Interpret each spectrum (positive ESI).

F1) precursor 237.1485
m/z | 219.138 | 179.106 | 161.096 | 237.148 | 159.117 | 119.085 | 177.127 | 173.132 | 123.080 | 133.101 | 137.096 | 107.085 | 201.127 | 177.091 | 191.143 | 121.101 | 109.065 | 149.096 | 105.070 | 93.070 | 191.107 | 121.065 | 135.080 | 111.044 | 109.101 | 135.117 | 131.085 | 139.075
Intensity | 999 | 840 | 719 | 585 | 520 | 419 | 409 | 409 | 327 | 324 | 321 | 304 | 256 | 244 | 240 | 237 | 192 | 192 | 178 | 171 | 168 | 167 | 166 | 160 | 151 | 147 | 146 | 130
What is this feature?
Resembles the [M+H-H2O]+ spectrum of Walleminone (C=C1CC(O)C(O)C(C)C(=O)CC2C1CC2(C)C, m/z 235.1693); the precursor differs by +O -CH2. Ion formula C14H21O3+. The formula is firmer than the structure. Retention time: 373 s.
Peaks:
  237.148: precursor
  219.138: C14H19O2+ (loss of H2O)
  201.127: C14H17O+ (loss of 2 H2O)
  191.143: C13H19O+ (loss of CH2O2)
  179.106: C11H15O2+ (loss of C3H6O)
  177.127: C12H17O+ (loss of C2H4O2)
  177.091: C11H13O2+ (loss of C3H8O)
  173.132: C13H17+ (loss of CH2O2 + H2O)
  161.096: C11H13O+ (loss of C3H8O2)
  159.117: C12H15+ (loss of C2H6O3)
  149.096: C10H13O+ (loss of C4H8O2)
  135.117: C10H15+
  135.080: C9H11O+
  133.101: C10H13+
  131.085: C10H11+
  121.065: C8H9O+
  119.085: C9H11+
  111.044: C6H7O2+
  109.101: C8H13+
  109.065: C7H9O+
  107.085: C8H11+
  105.070: C8H9+
  93.070: C7H9+

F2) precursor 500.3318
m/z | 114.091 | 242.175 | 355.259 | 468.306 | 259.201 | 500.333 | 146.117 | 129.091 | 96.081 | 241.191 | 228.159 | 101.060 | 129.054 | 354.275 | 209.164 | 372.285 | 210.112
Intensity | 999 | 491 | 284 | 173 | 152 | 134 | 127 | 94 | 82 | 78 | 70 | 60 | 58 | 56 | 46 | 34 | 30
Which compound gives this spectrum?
Likely formula C25H45N3O7 ([M+H]+, ion C25H46N3O7+). Likely class: Fatty Acyls. Confidence 0.99. Retention time: 372 s.
Peaks:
  500.333: precursor
  468.306: C24H42N3O6+ (loss of CH4O)
  355.259: C19H35N2O4+
  354.275: C19H36N3O3+
  259.201: C13H27N2O3+
  242.175: C13H24NO3+
  241.191: C13H25N2O2+
  228.159: C12H22NO3+
  209.164: C12H21N2O+
  146.117: C7H16NO2+
  129.091: C7H13O2+
  129.054: C6H9O3+
  114.091: C6H12NO+
  101.060: C5H9O2+
  96.081: C6H10N+

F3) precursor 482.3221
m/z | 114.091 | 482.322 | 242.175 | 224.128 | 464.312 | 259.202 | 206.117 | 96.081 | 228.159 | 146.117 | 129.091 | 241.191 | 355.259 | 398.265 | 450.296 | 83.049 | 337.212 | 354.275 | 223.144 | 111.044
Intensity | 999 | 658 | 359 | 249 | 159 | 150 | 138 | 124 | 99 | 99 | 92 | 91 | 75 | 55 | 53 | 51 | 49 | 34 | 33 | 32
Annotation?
Likely formula C25H43N3O6 ([M+H]+, ion C25H44N3O6+). Confidence 0.84. Retention time: 370 s.
Peaks:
  482.322: precursor
  464.312: C25H42N3O5+ (loss of H2O)
  450.296: C24H40N3O5+ (loss of CH4O)
  398.265: C20H36N3O5+ (loss of C5H8O)
  355.259: C19H35N2O4+
  337.212: C18H29N2O4+
  259.202: C13H27N2O3+
  242.175: C13H24NO3+
  241.191: C13H25N2O2+
  228.159: C12H22NO3+
  224.128: C12H18NO3+
  206.117: C12H16NO2+
  146.117: C7H16NO2+
  129.091: C7H13O2+
  114.091: C6H12NO+
  96.081: C6H10N+
  83.049: C5H7O+

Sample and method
Source given for the study: environmental samples
MS platform: Q Exactive
This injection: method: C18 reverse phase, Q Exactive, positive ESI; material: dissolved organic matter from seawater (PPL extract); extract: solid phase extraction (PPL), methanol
Project: Lab ETNP 2017 and 2018
